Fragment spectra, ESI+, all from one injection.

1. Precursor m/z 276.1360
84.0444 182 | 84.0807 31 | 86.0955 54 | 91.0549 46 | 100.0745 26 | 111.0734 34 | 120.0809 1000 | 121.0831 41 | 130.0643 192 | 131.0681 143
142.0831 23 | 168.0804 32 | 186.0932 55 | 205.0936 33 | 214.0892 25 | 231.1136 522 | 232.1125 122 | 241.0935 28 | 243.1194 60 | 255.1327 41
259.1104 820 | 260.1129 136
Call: Ion formula C14H18N3O3+; adduct and structure open. Likely class: Carboxylic acids and derivatives. Observed at 102 s.
Fragment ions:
- m/z 84.0444 C4H6NO+
- m/z 86.0955 C5H12N+
- m/z 91.0549 C7H7+
- m/z 120.0809 C8H10N+
- m/z 130.0643 C9H8N+
- m/z 186.0932 C12H12NO+ loss of C2H6N2O2
- m/z 231.1136 C13H15N2O2+ loss of CH3NO
- m/z 259.1104 C14H15N2O3+ loss of NH3
Candidates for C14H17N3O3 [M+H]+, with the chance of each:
- Cyclo(S-Phe-S-Gln), NC(=O)CCC1NC(=O)C(Cc2ccccc2)NC1=O: 30%
- other: 70%

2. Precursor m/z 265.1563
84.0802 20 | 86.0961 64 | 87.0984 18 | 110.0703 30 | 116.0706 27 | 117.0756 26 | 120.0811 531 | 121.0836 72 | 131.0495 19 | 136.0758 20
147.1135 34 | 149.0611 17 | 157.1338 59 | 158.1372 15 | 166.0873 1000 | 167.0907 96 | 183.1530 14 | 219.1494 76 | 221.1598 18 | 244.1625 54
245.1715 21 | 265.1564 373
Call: Likely formula C14H20N2O3 ([M+H]+, ion C14H21N2O3+). Likely class: Carboxylic acids and derivatives. Observed at 102 s.
Fragment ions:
- m/z 86.0961 C5H12N+
- m/z 120.0811 C8H10N+
- m/z 157.1338 C8H17N2O+
- m/z 166.0873 C9H12NO2+ loss of C5H9NO
- m/z 219.1494 C13H19N2O+ loss of CH2O2
- m/z 265.1564 C14H21N2O3+ precursor
Candidates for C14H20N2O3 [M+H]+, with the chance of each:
- Valylphenylalanine, CC(C)C(N)C(=O)NC(Cc1ccccc1)C(=O)O: 30%
- other: 70%

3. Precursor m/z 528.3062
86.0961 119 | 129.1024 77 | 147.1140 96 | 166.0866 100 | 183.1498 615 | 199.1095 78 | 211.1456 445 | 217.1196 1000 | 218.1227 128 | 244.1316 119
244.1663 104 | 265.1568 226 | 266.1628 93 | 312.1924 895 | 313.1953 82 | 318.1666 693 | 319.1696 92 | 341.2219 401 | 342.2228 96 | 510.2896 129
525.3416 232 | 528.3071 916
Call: Likely formula C24H41N5O8 ([M+H]+, ion C24H42N5O8+). Likely class: Polypeptides. Observed at 102 s.
Fragment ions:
- m/z 86.0961 C5H12N+
- m/z 129.1024 C6H13N2O+
- m/z 147.1140 C6H15N2O2+
- m/z 166.0866 C9H12NO2+
- m/z 183.1498 C10H19N2O+
- m/z 199.1095 C9H15N2O3+
- m/z 211.1456 C11H19N2O2+
- m/z 217.1196 C9H17N2O4+
- m/z 244.1663 C11H22N3O3+
- m/z 312.1924 C15H26N3O4+
- m/z 318.1666 C13H24N3O6+
- m/z 510.2896 C24H40N5O7+ loss of H2O
- m/z 528.3071 C24H42N5O8+ precursor
Candidates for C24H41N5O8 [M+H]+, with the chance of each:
- CCC(C)C(NC(=O)C1CCCN1)C(=O)NC(C(=O)N1CCCC1C(=O)NC(C(=O)O)C(C)O)C(C)O (in silico): 8%
- CC(C)CC(NC(=O)C1CCCN1)C(=O)NC(C(=O)N1CCCC1C(=O)NC(C(=O)O)C(C)O)C(C)O (in silico): 5%
- other: 87%

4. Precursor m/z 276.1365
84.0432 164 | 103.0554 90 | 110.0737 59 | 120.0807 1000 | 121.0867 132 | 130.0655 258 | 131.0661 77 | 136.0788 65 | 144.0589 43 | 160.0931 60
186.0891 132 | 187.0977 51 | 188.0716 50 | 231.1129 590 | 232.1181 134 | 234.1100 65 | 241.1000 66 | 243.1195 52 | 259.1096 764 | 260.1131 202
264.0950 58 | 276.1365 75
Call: Ion formula C14H18N3O3+; adduct and structure open. Likely class: Carboxylic acids and derivatives. Observed at 102 s.
Fragment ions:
- m/z 84.0432 C4H6NO+
- m/z 103.0554 C8H7+
- m/z 120.0807 C8H10N+
- m/z 130.0655 C9H8N+
- m/z 186.0891 C7H12N3O3+ loss of C7H6
- m/z 188.0716 C11H10NO2+ loss of C3H8N2O
- m/z 231.1129 C13H15N2O2+ loss of CH3NO
- m/z 259.1096 C14H15N2O3+ loss of NH3
- m/z 276.1365 C14H18N3O3+ precursor
Candidates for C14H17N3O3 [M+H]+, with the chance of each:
- Cyclo(S-Phe-S-Gln), NC(=O)CCC1NC(=O)C(Cc2ccccc2)NC1=O: 30%
- other: 70%

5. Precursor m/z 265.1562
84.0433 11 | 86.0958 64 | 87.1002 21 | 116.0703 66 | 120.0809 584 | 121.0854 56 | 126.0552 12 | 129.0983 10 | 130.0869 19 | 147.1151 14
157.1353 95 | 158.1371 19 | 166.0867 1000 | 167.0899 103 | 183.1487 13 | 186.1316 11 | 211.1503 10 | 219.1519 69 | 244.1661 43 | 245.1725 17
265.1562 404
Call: Likely formula C14H20N2O3 ([M+H]+, ion C14H21N2O3+). Likely class: Carboxylic acids and derivatives. Observed at 104 s.
Fragment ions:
- m/z 86.0958 C5H12N+
- m/z 116.0703 C5H10NO2+
- m/z 120.0809 C8H10N+
- m/z 157.1353 C8H17N2O+
- m/z 166.0867 C9H12NO2+ loss of C5H9NO
- m/z 265.1562 C14H21N2O3+ precursor
Candidates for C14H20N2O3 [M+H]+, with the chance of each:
- Valylphenylalanine, CC(C)C(N)C(=O)NC(Cc1ccccc1)C(=O)O: 30%
- other: 70%

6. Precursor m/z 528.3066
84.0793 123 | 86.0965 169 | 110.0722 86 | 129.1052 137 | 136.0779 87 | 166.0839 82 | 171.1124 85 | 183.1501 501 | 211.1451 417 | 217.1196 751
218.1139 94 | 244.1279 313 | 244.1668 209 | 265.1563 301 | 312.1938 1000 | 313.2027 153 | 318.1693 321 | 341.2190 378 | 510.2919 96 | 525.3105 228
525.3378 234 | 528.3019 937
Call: Likely formula C24H41N5O8 ([M+H]+, ion C24H42N5O8+). Likely class: Polypeptides. Observed at 104 s.
Fragment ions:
- m/z 84.0793 C5H10N+
- m/z 86.0965 C5H12N+
- m/z 110.0722 C5H8N3+
- m/z 171.1124 C8H15N2O2+
- m/z 183.1501 C10H19N2O+
- m/z 211.1451 C11H19N2O2+
- m/z 217.1196 C9H17N2O4+
- m/z 218.1139 C8H16N3O4+
- m/z 244.1668 C11H22N3O3+
- m/z 312.1938 C15H26N3O4+
- m/z 313.2027 C17H29O5+
- m/z 510.2919 C24H40N5O7+ loss of H2O
- m/z 528.3019 C24H42N5O8+ precursor

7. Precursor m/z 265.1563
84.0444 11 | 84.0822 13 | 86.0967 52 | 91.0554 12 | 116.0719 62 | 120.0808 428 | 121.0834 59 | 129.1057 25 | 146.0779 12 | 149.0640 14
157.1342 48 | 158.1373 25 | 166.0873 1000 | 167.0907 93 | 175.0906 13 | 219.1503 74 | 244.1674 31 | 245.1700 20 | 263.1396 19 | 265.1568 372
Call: Likely formula C14H20N2O3 ([M+H]+, ion C14H21N2O3+). Likely class: Carboxylic acids and derivatives. Observed at 105 s.
Fragment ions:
- m/z 86.0967 C5H12N+
- m/z 116.0719 C5H10NO2+
- m/z 120.0808 C8H10N+
- m/z 157.1342 C8H17N2O+
- m/z 166.0873 C9H12NO2+ loss of C5H9NO
- m/z 219.1503 C13H19N2O+ loss of CH2O2
- m/z 265.1568 C14H21N2O3+ precursor
Candidates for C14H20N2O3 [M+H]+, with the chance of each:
- Valylphenylalanine, CC(C)C(N)C(=O)NC(Cc1ccccc1)C(=O)O: 30%
- other: 70%

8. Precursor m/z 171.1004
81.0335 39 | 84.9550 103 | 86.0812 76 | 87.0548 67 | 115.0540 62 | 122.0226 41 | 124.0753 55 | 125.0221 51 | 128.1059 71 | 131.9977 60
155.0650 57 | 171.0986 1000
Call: Unassigned. Observed at 107 s.

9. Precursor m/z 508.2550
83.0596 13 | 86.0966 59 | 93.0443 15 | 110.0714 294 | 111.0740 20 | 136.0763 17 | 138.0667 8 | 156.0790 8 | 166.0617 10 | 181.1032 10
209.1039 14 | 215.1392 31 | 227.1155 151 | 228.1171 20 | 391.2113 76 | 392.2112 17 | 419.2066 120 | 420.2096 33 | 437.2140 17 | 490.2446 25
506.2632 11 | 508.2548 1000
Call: Likely formula C22H33N7O7 ([M+H]+, ion C22H34N7O7+). Likely class: Polypeptides. Observed at 112 s.
Fragment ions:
- m/z 83.0596 C4H7N2+
- m/z 86.0966 C5H12N+
- m/z 93.0443 C5H5N2+
- m/z 110.0714 C5H8N3+
- m/z 136.0763 C8H10NO+
- m/z 215.1392 C10H19N2O3+
- m/z 391.2113 C18H27N6O4+
- m/z 419.2066 C19H27N6O5+ loss of C3H7NO2
- m/z 437.2140 C19H29N6O6+ loss of C3H5NO
- m/z 490.2446 C22H32N7O6+ loss of H2O
- m/z 508.2548 C22H34N7O7+ precursor
Candidates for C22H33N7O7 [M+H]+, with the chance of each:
- CCC(C)C(NC(=O)CNC(=O)C1CCC(=O)N1)C(=O)NC(Cc1cnc[nH]1)C(=O)NC(C)C(=O)O (in silico): 21%
- other: 79%

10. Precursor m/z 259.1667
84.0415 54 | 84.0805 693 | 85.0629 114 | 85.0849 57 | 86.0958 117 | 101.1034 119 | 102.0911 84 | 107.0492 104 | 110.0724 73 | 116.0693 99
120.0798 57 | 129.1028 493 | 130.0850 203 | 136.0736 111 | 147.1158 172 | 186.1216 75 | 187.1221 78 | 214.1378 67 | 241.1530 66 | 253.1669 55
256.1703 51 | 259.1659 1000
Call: Likely formula C12H22N2O4 ([M+H]+, ion C12H23N2O4+). Likely class: Carboxylic acids and derivatives. Observed at 118 s.
Fragment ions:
- m/z 84.0805 C5H10N+
- m/z 86.0958 C5H12N+
- m/z 102.0911 C5H12NO+
- m/z 107.0492 C7H7O+
- m/z 116.0693 C5H10NO2+
- m/z 120.0798 C8H10N+
- m/z 129.1028 C6H13N2O+
- m/z 130.0850 C6H12NO2+
- m/z 147.1158 C11H15+
- m/z 187.1221 C12H15N2+ loss of H8O4
- m/z 241.1530 C12H21N2O3+ loss of H2O
- m/z 259.1659 C12H23N2O4+ precursor

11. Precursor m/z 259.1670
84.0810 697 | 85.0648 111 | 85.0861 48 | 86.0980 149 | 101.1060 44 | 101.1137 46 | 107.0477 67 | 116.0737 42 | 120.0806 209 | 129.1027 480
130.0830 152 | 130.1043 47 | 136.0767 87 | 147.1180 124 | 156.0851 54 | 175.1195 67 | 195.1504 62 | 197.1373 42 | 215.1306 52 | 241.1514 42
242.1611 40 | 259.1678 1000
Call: Likely formula C12H22N2O4 ([M+H]+, ion C12H23N2O4+). Likely class: Carboxylic acids and derivatives. Observed at 120 s.
Fragment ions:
- m/z 84.0810 C5H10N+
- m/z 85.0648 C5H9O+
- m/z 86.0980 C5H12N+
- m/z 101.1060 C5H13N2+
- m/z 107.0477 C7H7O+
- m/z 120.0806 C8H10N+
- m/z 129.1027 C6H13N2O+
- m/z 136.0767 C8H10NO+
- m/z 147.1180 C11H15+
- m/z 195.1504 C11H19N2O+ loss of CH2O2 + H2O
- m/z 259.1678 C12H23N2O4+ precursor

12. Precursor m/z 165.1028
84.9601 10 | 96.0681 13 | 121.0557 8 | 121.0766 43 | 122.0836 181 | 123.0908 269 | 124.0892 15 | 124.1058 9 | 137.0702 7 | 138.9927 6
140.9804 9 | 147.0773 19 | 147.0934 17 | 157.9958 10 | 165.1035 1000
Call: Likely formula C9H12N2O ([M+H]+, ion C9H13N2O+). Likely class: Diazines. Observed at 124 s.
Fragment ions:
- m/z 121.0766 C7H9N2+ loss of C2H4O
- m/z 123.0908 C7H11N2+ loss of C2H2O
- m/z 147.0934 C9H11N2+ loss of H2O
- m/z 165.1035 C9H13N2O+ precursor

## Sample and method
Source given for the study: Escherichia coli
Instrument: maXis 4G
Study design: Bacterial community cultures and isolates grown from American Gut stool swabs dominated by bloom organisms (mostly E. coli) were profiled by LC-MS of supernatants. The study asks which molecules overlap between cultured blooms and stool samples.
Extract: solid-phase extraction, methanol eluate
Material: culture supernatant
Medium: tryptic soy broth
Project: AMG Bloom Attack
Keywords: bacteria, cultures, bloom
